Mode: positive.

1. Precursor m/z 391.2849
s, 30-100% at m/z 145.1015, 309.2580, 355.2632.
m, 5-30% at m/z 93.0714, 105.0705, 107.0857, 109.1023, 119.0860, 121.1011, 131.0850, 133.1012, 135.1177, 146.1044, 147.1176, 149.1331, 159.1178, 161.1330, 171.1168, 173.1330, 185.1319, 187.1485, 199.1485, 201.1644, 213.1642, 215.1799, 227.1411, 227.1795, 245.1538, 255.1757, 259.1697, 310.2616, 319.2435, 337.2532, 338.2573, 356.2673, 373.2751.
Neutral formula C24H38O4 ([M+H]+); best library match 12-Ketolithocholic acid, SMILES CC(CCC(=O)O)C1CCC2C3CCC4CC(O)CCC4(C)C3CC(=O)C12C. Retention time: 374 s.
Annotated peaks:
105.0705 = C8H9+
107.0857 = C8H11+
109.1023 = C8H13+
119.0860 = C9H11+
121.1011 = C9H13+
131.0850 = C10H11+
133.1012 = C10H13+
135.1177 = C10H15+
145.1015 = C11H13+
147.1176 = C11H15+
149.1331 = C11H17+
159.1178 = C12H15+
161.1330 = C12H17+
171.1168 = C13H15+
173.1330 = C13H17+
187.1485 = C14H19+
199.1485 = C15H19+
201.1644 = C15H21+
213.1642 = C16H21+
215.1799 = C16H23+
227.1795 = C17H23+
245.1538 = C16H21O2+
259.1697 = C17H23O2+
309.2580 = C23H33+ (loss of CH6O4)
319.2435 = C24H31+ (loss of H8O4)
337.2532 = C24H33O+ (loss of 3 H2O)
355.2632 = C24H35O2+ (loss of 2 H2O)
373.2751 = C24H37O3+ (loss of H2O)

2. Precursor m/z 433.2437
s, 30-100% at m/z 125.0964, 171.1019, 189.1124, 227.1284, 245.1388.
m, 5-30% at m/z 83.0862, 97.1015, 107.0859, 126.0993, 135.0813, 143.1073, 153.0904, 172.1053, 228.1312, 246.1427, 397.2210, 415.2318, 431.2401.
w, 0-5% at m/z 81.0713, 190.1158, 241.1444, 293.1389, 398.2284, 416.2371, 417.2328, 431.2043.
Tentative composition C21H37O9+. Retention time: 325 s.
Annotated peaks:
83.0862 = C6H11+
97.1015 = C7H13+
107.0859 = C8H11+
125.0964 = C8H13O+
135.0813 = C9H11O+
143.1073 = C8H15O2+
153.0904 = C9H13O2+
171.1019 = C9H15O3+
189.1124 = C9H17O4+
227.1284 = C12H19O4+
245.1388 = C12H21O5+

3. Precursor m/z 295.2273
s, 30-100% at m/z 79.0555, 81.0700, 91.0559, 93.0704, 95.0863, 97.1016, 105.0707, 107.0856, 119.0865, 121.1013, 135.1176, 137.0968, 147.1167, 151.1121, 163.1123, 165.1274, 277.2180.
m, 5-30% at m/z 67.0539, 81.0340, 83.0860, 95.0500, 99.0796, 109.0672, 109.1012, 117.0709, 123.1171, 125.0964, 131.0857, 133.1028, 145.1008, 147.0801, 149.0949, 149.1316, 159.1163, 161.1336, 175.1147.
Likely formula C18H30O3 ([M+H]+, ion C18H31O3+). Retention time: 316 s.
Annotated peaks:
67.0539 = C5H7+
81.0340 = C5H5O+
81.0700 = C6H9+
83.0860 = C6H11+
93.0704 = C7H9+
95.0500 = C6H7O+
95.0863 = C7H11+
97.1016 = C7H13+
105.0707 = C8H9+
107.0856 = C8H11+
109.1012 = C8H13+
117.0709 = C9H9+
119.0865 = C9H11+
121.1013 = C9H13+
123.1171 = C9H15+
125.0964 = C8H13O+
131.0857 = C10H11+
135.1176 = C10H15+
137.0968 = C9H13O+
145.1008 = C11H13+
147.0801 = C10H11O+
147.1167 = C11H15+
151.1121 = C10H15O+
159.1163 = C12H15+
161.1336 = C12H17+
163.1123 = C11H15O+
165.1274 = C11H17O+

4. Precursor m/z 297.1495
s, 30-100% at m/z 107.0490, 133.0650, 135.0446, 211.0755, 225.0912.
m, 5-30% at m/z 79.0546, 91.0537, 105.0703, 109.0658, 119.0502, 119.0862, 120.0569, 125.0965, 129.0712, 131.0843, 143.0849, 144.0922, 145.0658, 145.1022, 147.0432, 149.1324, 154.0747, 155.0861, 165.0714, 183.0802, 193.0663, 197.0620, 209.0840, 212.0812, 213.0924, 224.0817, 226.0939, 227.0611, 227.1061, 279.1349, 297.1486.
The ion is C19H21O3+. Retention time: 341 s.
Annotated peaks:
79.0546 = C6H7+
91.0537 = C7H7+
105.0703 = C8H9+
107.0490 = C7H7O+
109.0658 = C7H9O+
119.0502 = C8H7O+
119.0862 = C9H11+
120.0569 = C8H8O+•
125.0965 = C8H13O+
133.0650 = C9H9O+
135.0446 = C8H7O2+
143.0849 = C11H11+
145.0658 = C10H9O+
145.1022 = C11H13+
149.1324 = C11H17+
155.0861 = C12H11+
183.0802 = C13H11O+
211.0755 = C14H11O2+ (loss of C5H10O)
213.0924 = C14H13O2+ (loss of C5H8O)
225.0912 = C15H13O2+ (loss of C4H8O)
297.1486 = C19H21O3+ precursor

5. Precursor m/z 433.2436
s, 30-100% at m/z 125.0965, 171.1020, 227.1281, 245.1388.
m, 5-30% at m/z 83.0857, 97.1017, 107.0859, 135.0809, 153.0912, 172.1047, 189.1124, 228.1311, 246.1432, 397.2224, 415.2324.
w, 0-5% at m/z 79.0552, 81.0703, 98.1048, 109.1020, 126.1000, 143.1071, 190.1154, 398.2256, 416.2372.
Tentative composition C21H37O9+. Retention time: 327 s.
Annotated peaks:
83.0857 = C6H11+
97.1017 = C7H13+
107.0859 = C8H11+
125.0965 = C8H13O+
135.0809 = C9H11O+
153.0912 = C9H13O2+
171.1020 = C9H15O3+
189.1124 = C9H17O4+
227.1281 = C12H19O4+
245.1388 = C12H21O5+
397.2224 = C21H33O7+ (loss of 2 H2O)
415.2324 = C21H35O8+ (loss of H2O)

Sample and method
Organism: Homo sapiens
Instrument: maXis
Study design: Human fecal samples analysed by untargeted LC-MS metabolomics.
Preparation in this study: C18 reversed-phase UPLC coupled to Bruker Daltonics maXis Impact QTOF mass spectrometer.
Sample metadata: material: feces; method: C18 reversed-phase UPLC, Bruker maXis Impact QTOF
Data set: ONR - Human- QTOF
Keywords: human, fecal
